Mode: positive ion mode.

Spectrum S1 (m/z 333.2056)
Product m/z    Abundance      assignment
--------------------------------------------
129.0700       284            C10H9+
143.0856       296            C11H11+
157.0652       32
157.1012       260            C12H13+
171.0806       110            C12H11O+
171.1168       581            C13H15+
181.1011       90             C14H13+
199.1118       1000           C14H15O+
209.0961       130
227.1065       980
231.1385       32
259.1331       61             C16H19O3+ (C4H10O lost)
273.1856       32
Interpretation: C20H29O4+; most likely C20H28O4 as [M+H]+. No structure assigned. It comes off at 642 s.

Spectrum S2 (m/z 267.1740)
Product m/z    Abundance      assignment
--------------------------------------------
81.0705        37             C6H9+
83.0861        35
95.0861        69             C7H11+
98.9847        70
109.1016       96             C8H13+
121.1015       49             C9H13+
123.1171       32
135.1172       33
155.0853       83             C12H11+
181.1012       33
183.0811       38             C13H11O+ (C6H12 lost)
193.1229       57
197.0961       80             C14H13O+ (C5H10 lost)
197.1325       108            C15H17+ (C4H6O lost)
207.1170       104            C16H15+ (C3H8O lost)
211.1119       35
221.1183       65
224.1195       150            C16H16O+•
225.1274       910            C16H17O+ (C3H6 lost)
231.2111       34
252.1512       45
267.1743       1000           C19H23O+ precursor
Interpretation: The ion is C19H23O+. It comes off at 643 s.

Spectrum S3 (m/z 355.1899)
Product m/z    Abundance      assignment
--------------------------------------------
91.0548        92             C7H7+
91.0587        30
105.0703       94             C8H9+
129.0701       616            C10H9+
131.0857       46             C10H11+
135.0806       65             C9H11O+
147.0805       21
163.0754       26
163.1116       27
175.0758       23
203.1067       54             C13H15O2+
207.1170       1000           C16H15+
217.1013       111
235.1120       135            C17H15O+
263.1067       46
281.1537       218            C19H21O2+ (C3H6O2 lost)
285.0095       52
309.1487       23
314.2174       28
355.1860       45
Interpretation: C22H27O4+; most likely C22H26O4 as [M+H]+. No structure assigned. It comes off at 643 s.
Candidates for C22H26O4 [M+H]+, with the chance of each: 0.10 CCOC(=O)C(CCC(C(=O)OCC)c1ccccc1)c1ccccc1 (in silico) | 0.90 none of these

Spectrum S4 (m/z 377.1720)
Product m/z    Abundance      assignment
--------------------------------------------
95.0860        131            C7H11+
96.0898        68
109.1017       70             C8H13+
110.1053       56
113.0965       215            C7H13O+
123.0804       41             C8H11O+
123.1173       53             C9H15+
124.1210       45
179.1793       61
180.1828       120
186.0652       56             C10H11NaO2+•
199.0733       207            C11H12NaO2+
213.0881       46             C12H14NaO2+
214.0963       366            C12H15NaO2+•
221.1561       51
311.1842       36
355.4178       59
377.1719       1000           C22H26NaO4+ precursor
Interpretation: C22H26NaO4+; most likely C22H26O4 as [M+Na]+. No structure assigned. Another ion of the same compound would help confirm this. It comes off at 644 s.

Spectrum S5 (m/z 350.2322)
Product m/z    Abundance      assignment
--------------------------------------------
87.0446        53             C4H7O2+
89.0605        46
129.0700       183            C10H9+
131.1054       32
143.0856       97             C11H11+
149.0238       110            C8H5O3+
150.0272       59
157.1017       41             C12H13+
171.1168       512            C13H15+
181.1008       76             C14H13+
185.1537       1000           C11H21O2+
199.1119       316
209.0969       122
227.1068       539
227.2005       171            C14H27O2+
231.1381       76             C15H19O2+
273.1311       195
273.1855       217            C18H25O2+ (C2H7NO2 lost)
283.1676       38
291.1399       41
301.1803       54             C19H25O3+ (CH7NO lost)
305.2479       57
Interpretation: C20H32NO4+; most likely C20H28O4 as [M+NH4]+. No structure assigned. It comes off at 644 s.

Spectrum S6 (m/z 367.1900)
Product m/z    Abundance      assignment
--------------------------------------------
91.0548        126            C7H7+
129.0701       26
143.0858       23
177.1277       23
204.0932       84
205.1016       40             C16H13+
219.1169       1000           C17H15+
229.1013       76
233.0608       39
247.1116       116            C18H15O+
248.1196       23
Interpretation: Ion formula probably C23H27O4+. It comes off at 645 s.

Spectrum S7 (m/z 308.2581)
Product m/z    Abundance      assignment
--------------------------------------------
85.0654        1000           C5H9O+
95.0860        41             C7H11+
107.0859       30
109.1018       42             C8H13+
113.0601       551            C6H9O2+
133.1011       28
135.1170       63             C10H15+
147.1168       49             C11H15+
149.1327       37
159.1165       35
171.1169       47
173.1327       54
185.1325       37
199.1483       180
213.1642       40
215.1794       85             C16H23+ (C3H11NO2 lost)
229.1958       27
231.2107       59             C17H27+ (C2H7NO2 lost)
245.2261       49             C18H29+ (CH5NO2 lost)
255.2108       612            C19H27+ (2 H2O + NH3 lost)
273.2213       421            C19H29O+ (H2O + NH3 lost)
291.2316       170            C19H31O2+ (NH3 lost)
Interpretation: The ion is C19H34NO2+. It comes off at 646 s.

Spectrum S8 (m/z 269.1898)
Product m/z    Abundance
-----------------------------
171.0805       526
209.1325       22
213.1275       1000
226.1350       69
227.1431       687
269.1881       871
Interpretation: Not annotated. It comes off at 647 s.

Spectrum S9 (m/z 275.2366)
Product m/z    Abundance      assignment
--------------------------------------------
81.0704        159            C6H9+
85.1018        193            C6H13+
89.0603        221
95.0861        345            C7H11+
107.0707       265
107.0862       158            C8H11+
109.1017       234            C8H13+
119.0857       135            C9H11+
121.1017       118            C9H13+
133.1010       118            C10H13+
135.1169       179            C10H15+
149.1324       145            C11H17+
159.1169       218            C12H15+
161.1325       153            C12H17+
163.1490       126            C12H19+
173.1330       145            C13H17+
175.1488       141            C13H19+
187.1486       150            C14H19+ (C5H12O lost)
201.1636       425            C15H21+ (C4H10O lost)
215.1797       114            C16H23+ (C3H8O lost)
257.2265       1000           C19H29+ (H2O lost)
275.2370       728            C19H31O+ precursor
Interpretation: The ion is C19H31O+. It comes off at 651 s.

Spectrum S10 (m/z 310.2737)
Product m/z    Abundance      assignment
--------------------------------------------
81.0706        80             C6H9+
95.0861        140            C7H11+
107.0860       64             C8H11+
109.1016       160            C8H13+
119.0858       56             C9H11+
121.1015       67             C9H13+
123.1172       61             C9H15+
133.1015       55             C10H13+
135.1169       77             C10H15+
147.1171       68             C11H15+
149.1325       73             C11H17+
161.1327       72             C12H17+
163.1481       78             C12H19+
173.1326       63
175.1482       69
187.1479       67
201.1640       329
217.1950       120            C16H25+ (C3H11NO2 lost)
231.2108       56             C17H27+ (C2H9NO2 lost)
257.2264       1000           C19H29+ (2 H2O + NH3 lost)
275.2370       777            C19H31O+ (H2O + NH3 lost)
293.2475       270            C19H33O2+ (NH3 lost)
Interpretation: The ion is C19H36NO2+. It comes off at 652 s.

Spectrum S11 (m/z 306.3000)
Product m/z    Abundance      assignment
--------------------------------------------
81.0704        21
83.0862        23
85.1018        1000           C6H13+
87.0447        36
89.0603        465
95.0861        24
99.1171        82             C7H15+
107.0707       857            C4H11O3+
109.1017       26
113.1330       59             C8H17+
121.1017       24
124.1206       33
127.1487       49             C9H19+
135.1174       22
171.1382       23
179.1439       26
180.1468       49
202.1673       22
270.2294       81
288.2403       169
289.2738       216            C17H37O3+ (NH3 lost)
Interpretation: C17H40NO3+; most likely C17H36O3 as [M+NH4]+. No structure assigned. Likely class: Organooxygen compounds. It comes off at 653 s.
Candidates for C17H36O3 [M+NH4]+, with the chance of each: 0.16 2-(2-tridecoxyethoxy)ethanol, CCCCCCCCCCCCCOCCOCCO | 0.08 2-[2-(11-methyldodecoxy)ethoxy]ethanol, CC(C)CCCCCCCCCCOCCOCCO | 0.03 CCC(C)CCCCCCCCCOCCOCCO (in silico) | 0.73 none of these

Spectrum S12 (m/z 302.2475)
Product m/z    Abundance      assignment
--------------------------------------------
91.0547        82             C7H7+
95.0858        71             C7H11+
105.0701       70             C8H9+
107.0860       73             C8H11+
117.0699       92             C9H9+
121.1014       85             C9H13+
125.0963       90             C8H13O+
131.0857       60             C10H11+
133.1011       142            C10H13+
143.0855       84             C11H11+
145.1012       219            C11H13+
147.1169       131            C11H15+
165.1272       63             C11H17O+
187.1480       299            C14H19+
195.1002       125
196.1080       65
225.1632       123            C17H21+ (C3H11NO lost)
243.1743       638            C17H23O+ (C3H9N lost)
267.2113       203            C20H27+ (H2O + NH3 lost)
285.2213       957            C20H29O+ (NH3 lost)
287.1505       93
302.2477       1000           C20H32NO+ precursor
Interpretation: The ion is C20H32NO+. It comes off at 660 s.

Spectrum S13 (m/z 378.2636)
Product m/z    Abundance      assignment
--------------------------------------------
83.0862        25
125.1328       22
129.0701       1000           C10H9+
157.1013       273            C12H13+
185.0962       539            C13H13O+
203.1064       89             C13H15O2+
231.1012       39
231.1373       26
255.2323       133            C16H31O2+
259.1693       715            C17H23O2+
361.2377       25
Interpretation: The ion is C22H36NO4+. It comes off at 664 s.

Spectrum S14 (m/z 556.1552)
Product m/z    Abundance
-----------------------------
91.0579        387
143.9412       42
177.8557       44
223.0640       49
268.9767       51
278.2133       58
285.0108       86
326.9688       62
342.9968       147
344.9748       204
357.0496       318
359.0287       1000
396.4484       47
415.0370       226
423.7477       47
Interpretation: No confident match or formula. It comes off at 667 s.

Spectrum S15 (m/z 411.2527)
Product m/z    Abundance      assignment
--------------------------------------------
91.0548        587            C7H7+
105.0703       194            C8H9+
107.0497       78             C7H7O+
117.0702       263            C9H9+
119.0860       52             C9H11+
131.0857       1000           C10H11+
133.1014       77             C10H13+
135.0806       468            C9H11O+
143.0857       89             C11H11+
159.1172       45             C12H15+
171.1169       66             C13H15+
173.1326       872            C13H17+
181.1014       64             C14H13+
185.1325       120            C14H17+
193.1015       130            C15H13+
207.0807       57             C15H11O+
221.1320       71             C17H17+
231.1170       106
263.1795       857            C20H23+
273.1634       99
291.1744       45             C21H23O+
337.2173       41             C23H29O2+ (C3H6O2 lost)
Interpretation: C26H35O4+; most likely C26H34O4 as [M+H]+. No structure assigned. It comes off at 669 s.

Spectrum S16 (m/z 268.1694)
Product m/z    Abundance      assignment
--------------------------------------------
108.1078       6
196.0758       97             C13H10NO+ (C5H12 lost)
209.7531       6
211.0994       20             C14H13NO+•
239.1319       9
268.1700       1000           C18H22NO+ precursor
Interpretation: The ion is C18H22NO+. It comes off at 669 s.

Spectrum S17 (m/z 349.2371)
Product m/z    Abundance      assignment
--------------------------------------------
85.1018        342            C6H13+
149.0234       1000           C8H5O3+
167.0340       28
Interpretation: C21H33O4+; most likely C21H32O4 as [M+H]+. No structure assigned. Likely class: Benzene and substituted derivatives. It comes off at 675 s.
Candidates for C21H32O4 [M+H]+, with the chance of each: 0.12 2-tridecoxycarbonylbenzoic acid, CCCCCCCCCCCCCOC(=O)c1ccccc1C(=O)O | 0.03 2-O-decan-2-yl 1-O-propyl benzene-1,2-dicarboxylate, CCCCCCCCC(C)OC(=O)c1ccccc1C(=O)OCCC | 0.85 none of these

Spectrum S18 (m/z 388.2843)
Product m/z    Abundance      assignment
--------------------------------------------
79.0550        41             C6H7+
81.0705        192            C6H9+
91.0547        94             C7H7+
93.0704        273            C7H9+
94.0656        42             C6H8N+
95.0860        117            C7H11+
105.0703       91             C8H9+
107.0859       179            C8H11+
108.0813       82             C7H10N+
109.1015       82             C8H13+
119.0857       53             C9H11+
121.1014       101            C9H13+
124.0758       57             C7H10NO+
133.1013       65             C10H13+
138.0914       129            C8H12NO+
145.1012       45             C11H13+
147.1175       52             C11H15+
148.1124       41             C10H14N+
149.1328       101            C11H17+
161.1326       54             C12H17+
370.2743       68             C24H36NO2+ (H2O lost)
388.2847       1000           C24H38NO3+ precursor
Interpretation: The ion is C24H38NO3+. It comes off at 703 s.

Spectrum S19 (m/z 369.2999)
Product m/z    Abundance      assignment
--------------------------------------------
99.0445        382            C5H7O2+
127.0392       1000           C6H7O3+
145.0497       261            C6H9O4+
Interpretation: C22H41O4+; most likely C22H40O4 as [M+H]+. No structure assigned. It comes off at 715 s.

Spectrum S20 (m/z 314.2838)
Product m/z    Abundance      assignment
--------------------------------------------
146.0965       707            C10H12N+
202.1595       50             C14H20N+
258.2217       1000           C18H28N+ (C4H8 lost)
314.2841       649            C22H36N+ precursor
Interpretation: The ion is C22H36N+. It comes off at 762 s.

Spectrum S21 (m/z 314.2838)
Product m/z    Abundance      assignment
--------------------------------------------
80.9485        21
90.9773        46
146.0965       771            C10H12N+
185.8889       23
202.1585       46             C14H20N+
258.2216       963            C18H28N+ (C4H8 lost)
314.2840       1000           C22H36N+ precursor
Interpretation: The ion is C22H36N+. It comes off at 785 s.

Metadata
Source given for the study: environmental samples
MS platform: Q Exactive
Preparation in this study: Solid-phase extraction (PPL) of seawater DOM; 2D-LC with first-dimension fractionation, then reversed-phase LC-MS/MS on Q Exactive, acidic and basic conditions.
Setting: surface seawater, pier
Material: seawater dissolved organic matter
Method: acidic mobile phase
Study: 2D-DOM I
Keywords: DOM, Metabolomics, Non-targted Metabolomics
